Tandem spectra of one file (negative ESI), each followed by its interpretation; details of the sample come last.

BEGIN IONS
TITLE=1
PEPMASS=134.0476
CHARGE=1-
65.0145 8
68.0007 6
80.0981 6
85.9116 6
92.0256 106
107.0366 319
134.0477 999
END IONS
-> The ion is C5H4N5-. Estimated probability 1.00. Retention 107 s. CE 40.
Fragment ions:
  92.0256: C4H2N3- (loss of CH2N2)
  107.0366: C4H3N4- (loss of HCN)
  134.0477: precursor

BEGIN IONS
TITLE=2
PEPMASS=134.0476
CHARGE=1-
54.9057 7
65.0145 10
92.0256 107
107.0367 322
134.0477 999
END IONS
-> The ion is C5H4N5-. Estimated probability 1.00. Retention 111 s. CE 40.
Fragment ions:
  92.0256: C4H2N3- (loss of CH2N2)
  107.0367: C4H3N4- (loss of HCN)
  134.0477: precursor

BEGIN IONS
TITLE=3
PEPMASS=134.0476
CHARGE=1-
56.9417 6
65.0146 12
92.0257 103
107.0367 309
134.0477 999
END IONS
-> The ion is C5H4N5-. Estimated probability 1.00. Retention 114 s. CE 40.
Fragment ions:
  92.0257: C4H2N3- (loss of CH2N2)
  107.0367: C4H3N4- (loss of HCN)
  134.0477: precursor

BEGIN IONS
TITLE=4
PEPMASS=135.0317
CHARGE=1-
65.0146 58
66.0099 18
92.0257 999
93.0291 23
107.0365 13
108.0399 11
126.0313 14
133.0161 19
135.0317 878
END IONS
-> The ion is C5H3N4O-. Likely class: Imidazopyrimidines. Estimated probability 1.00. Retention 116 s. CE 40.
Fragment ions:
  65.0146: C3HN2- (loss of C2H2N2O)
  92.0257: C4H2N3- (loss of HNCO)
  135.0317: precursor

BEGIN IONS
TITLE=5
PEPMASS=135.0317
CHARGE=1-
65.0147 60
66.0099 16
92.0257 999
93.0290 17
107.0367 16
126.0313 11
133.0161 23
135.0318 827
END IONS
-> The ion is C5H3N4O-. Likely class: Imidazopyrimidines. Estimated probability 1.00. Retention 119 s. CE 40.
Fragment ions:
  65.0147: C3HN2- (loss of C2H2N2O)
  92.0257: C4H2N3- (loss of HNCO)
  135.0318: precursor

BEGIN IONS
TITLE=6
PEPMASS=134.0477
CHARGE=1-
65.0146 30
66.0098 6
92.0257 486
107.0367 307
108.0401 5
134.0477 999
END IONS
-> C5H5N5, seen as [M-H]-; assigned to Adenine, Nc1nc[nH]c2ncnc1-2. Estimated probability 0.93. Retention 120 s. CE 40.
Structure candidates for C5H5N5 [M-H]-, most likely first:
  Adenine, Nc1nc[nH]c2ncnc1-2, p=0.93
  something else, p=0.07
Fragment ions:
  65.0146: C3HN2- (loss of C2H3N3)
  92.0257: C4H2N3- (loss of CH2N2)
  107.0367: C4H3N4- (loss of HCN)
  134.0477: precursor

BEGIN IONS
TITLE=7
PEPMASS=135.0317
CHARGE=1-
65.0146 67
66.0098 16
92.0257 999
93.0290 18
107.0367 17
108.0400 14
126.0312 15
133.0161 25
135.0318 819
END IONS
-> The ion is C5H3N4O-. Estimated probability 0.92. Retention 124 s. CE 40.
Fragment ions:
  65.0146: C3HN2- (loss of C2H2N2O)
  92.0257: C4H2N3- (loss of HNCO)
  135.0318: precursor

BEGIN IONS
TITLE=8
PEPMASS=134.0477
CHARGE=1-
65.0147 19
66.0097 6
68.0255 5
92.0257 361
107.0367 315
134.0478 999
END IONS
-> The ion is C5H4N5-. Estimated probability 1.00. Retention 124 s. CE 40.
Fragment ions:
  65.0147: C3HN2- (loss of C2H3N3)
  92.0257: C4H2N3- (loss of CH2N2)
  107.0367: C4H3N4- (loss of HCN)
  134.0478: precursor

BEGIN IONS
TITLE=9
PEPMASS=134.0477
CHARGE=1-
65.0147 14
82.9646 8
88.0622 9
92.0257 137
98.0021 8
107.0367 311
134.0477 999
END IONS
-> The ion is C5H4N5-. Estimated probability 1.00. Retention 128 s. CE 40.
Fragment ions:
  65.0147: C3HN2- (loss of C2H3N3)
  92.0257: C4H2N3- (loss of CH2N2)
  107.0367: C4H3N4- (loss of HCN)
  134.0477: precursor

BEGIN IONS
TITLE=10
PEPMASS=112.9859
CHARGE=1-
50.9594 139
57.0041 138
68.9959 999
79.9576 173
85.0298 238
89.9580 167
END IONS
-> C2F3O2-; most likely C2HF3O2 as [M-H]-. No structure assigned. Estimated probability 0.95. Retention 191 s. CE 40.
Structure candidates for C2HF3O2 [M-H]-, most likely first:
  Trifluoroacetic acid, O=C(O)C(F)(F)F, p=0.30
  2,2-difluoro-2-hydroxyacetyl fluoride, O=C(F)C(O)(F)F, p=0.06
  something else, p=0.64
Fragment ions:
  68.9959: CF3- (loss of CO2)

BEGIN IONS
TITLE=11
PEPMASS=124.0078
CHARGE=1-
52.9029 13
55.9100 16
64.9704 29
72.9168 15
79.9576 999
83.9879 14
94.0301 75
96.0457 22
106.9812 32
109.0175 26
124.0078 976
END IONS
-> [M-H]- of C2H7NO3S: Taurine, NCCS(=O)(=O)O, or an isomer much like it. Likely class: Organic sulfonic acids and derivatives. Estimated probability 0.95. Retention 201 s. CE 40.
Structure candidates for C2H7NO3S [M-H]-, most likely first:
  Taurine, NCCS(=O)(=O)O, p=0.48
  something else, p=0.52

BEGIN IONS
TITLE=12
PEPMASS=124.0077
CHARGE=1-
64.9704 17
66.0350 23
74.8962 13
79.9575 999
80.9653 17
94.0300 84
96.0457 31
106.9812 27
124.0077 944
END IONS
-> [M-H]- of C2H7NO3S: Taurine, NCCS(=O)(=O)O, or an isomer much like it. Likely class: Organic sulfonic acids and derivatives. Estimated probability 0.95. Retention 212 s. CE 40.
Structure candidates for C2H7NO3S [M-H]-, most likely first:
  Taurine, NCCS(=O)(=O)O, p=0.48
  something else, p=0.52

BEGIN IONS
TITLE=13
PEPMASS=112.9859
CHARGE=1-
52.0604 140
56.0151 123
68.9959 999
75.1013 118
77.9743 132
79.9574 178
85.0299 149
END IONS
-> C2F3O2-; most likely C2HF3O2 as [M-H]-. No structure assigned. Estimated probability 0.95. Retention 215 s. CE 40.
Structure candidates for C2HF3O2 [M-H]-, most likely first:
  Trifluoroacetic acid, O=C(O)C(F)(F)F, p=0.30
  2,2-difluoro-2-hydroxyacetyl fluoride, O=C(F)C(O)(F)F, p=0.06
  something else, p=0.64
Fragment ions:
  68.9959: CF3- (loss of CO2)

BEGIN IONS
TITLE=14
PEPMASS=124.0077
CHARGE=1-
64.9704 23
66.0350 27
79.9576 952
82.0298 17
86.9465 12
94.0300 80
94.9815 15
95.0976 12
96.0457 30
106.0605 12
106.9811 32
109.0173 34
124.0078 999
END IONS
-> [M-H]- of C2H7NO3S: Taurine, NCCS(=O)(=O)O, or an isomer much like it. Likely class: Organic sulfonic acids and derivatives. Estimated probability 0.94. Retention 219 s. CE 40.
Structure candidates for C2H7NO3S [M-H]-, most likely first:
  Taurine, NCCS(=O)(=O)O, p=0.47
  something else, p=0.53

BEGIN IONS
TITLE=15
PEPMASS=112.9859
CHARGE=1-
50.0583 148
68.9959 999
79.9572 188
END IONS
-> C2F3O2-; most likely C2HF3O2 as [M-H]-. No structure assigned. Likely class: Carboxylic acids and derivatives. Estimated probability 0.97. Retention 222 s. CE 40.
Structure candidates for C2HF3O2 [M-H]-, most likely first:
  Trifluoroacetic acid, O=C(O)C(F)(F)F, p=0.28
  2,2-difluoro-2-hydroxyacetyl fluoride, O=C(F)C(O)(F)F, p=0.04
  something else, p=0.68
Fragment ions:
  68.9959: CF3- (loss of CO2)

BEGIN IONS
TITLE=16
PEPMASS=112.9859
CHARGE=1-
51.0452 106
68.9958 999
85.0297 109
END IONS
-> C2F3O2-; most likely C2HF3O2 as [M-H]-. No structure assigned. Estimated probability 0.96. Retention 226 s. CE 40.
Structure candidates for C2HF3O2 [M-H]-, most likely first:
  Trifluoroacetic acid, O=C(O)C(F)(F)F, p=0.29
  2,2-difluoro-2-hydroxyacetyl fluoride, O=C(F)C(O)(F)F, p=0.04
  something else, p=0.67
Fragment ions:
  68.9958: CF3- (loss of CO2)

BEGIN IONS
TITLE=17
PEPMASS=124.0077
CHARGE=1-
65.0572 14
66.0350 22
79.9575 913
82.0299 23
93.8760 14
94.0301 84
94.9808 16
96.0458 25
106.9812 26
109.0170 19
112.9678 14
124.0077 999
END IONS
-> [M-H]- of C2H7NO3S: Taurine, NCCS(=O)(=O)O, or an isomer much like it. Likely class: Organic sulfonic acids and derivatives. Estimated probability 0.94. Retention 234 s. CE 40.
Structure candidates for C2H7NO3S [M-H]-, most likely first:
  Taurine, NCCS(=O)(=O)O, p=0.48
  something else, p=0.52

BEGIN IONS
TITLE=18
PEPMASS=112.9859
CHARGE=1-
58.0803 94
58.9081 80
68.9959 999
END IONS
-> C2F3O2-; most likely C2HF3O2 as [M-H]-. No structure assigned. Likely class: Carboxylic acids and derivatives. Estimated probability 0.98. Retention 250 s. CE 40.
Structure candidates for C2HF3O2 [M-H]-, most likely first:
  Trifluoroacetic acid, O=C(O)C(F)(F)F, p=0.30
  2,2-difluoro-2-hydroxyacetyl fluoride, O=C(F)C(O)(F)F, p=0.05
  something else, p=0.65
Fragment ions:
  68.9959: CF3- (loss of CO2)

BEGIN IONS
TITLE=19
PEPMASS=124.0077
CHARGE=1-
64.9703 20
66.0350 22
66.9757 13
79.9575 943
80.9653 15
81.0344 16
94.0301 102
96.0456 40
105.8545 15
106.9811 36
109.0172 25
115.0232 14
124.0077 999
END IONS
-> [M-H]- of C2H7NO3S: Taurine, NCCS(=O)(=O)O, or an isomer much like it. Likely class: Organic sulfonic acids and derivatives. Estimated probability 0.94. Retention 252 s. CE 40.
Structure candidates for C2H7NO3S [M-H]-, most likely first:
  Taurine, NCCS(=O)(=O)O, p=0.47
  something else, p=0.53

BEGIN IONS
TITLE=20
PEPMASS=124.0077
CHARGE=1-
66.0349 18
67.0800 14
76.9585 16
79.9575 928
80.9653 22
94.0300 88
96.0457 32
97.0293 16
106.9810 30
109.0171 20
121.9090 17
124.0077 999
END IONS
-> [M-H]- of C2H7NO3S: Taurine, NCCS(=O)(=O)O, or an isomer much like it. Likely class: Organic sulfonic acids and derivatives. Estimated probability 0.94. Retention 258 s. CE 40.
Structure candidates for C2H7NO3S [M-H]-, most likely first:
  Taurine, NCCS(=O)(=O)O, p=0.48
  something else, p=0.52

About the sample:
Sample origin: Homo sapiens
Mass spectrometer: Thermo Q Exactive HF-X Orbitrap
Method: reversed phase C18, negative mode
Material: monocytes (cultured cells)
Treatment: untreated control
Sample: chromatography: Reversed phase; ACQUITY UPLC BEH C18 (100 x 2.1mm,1.7um); sample source: Cultured cells
Project: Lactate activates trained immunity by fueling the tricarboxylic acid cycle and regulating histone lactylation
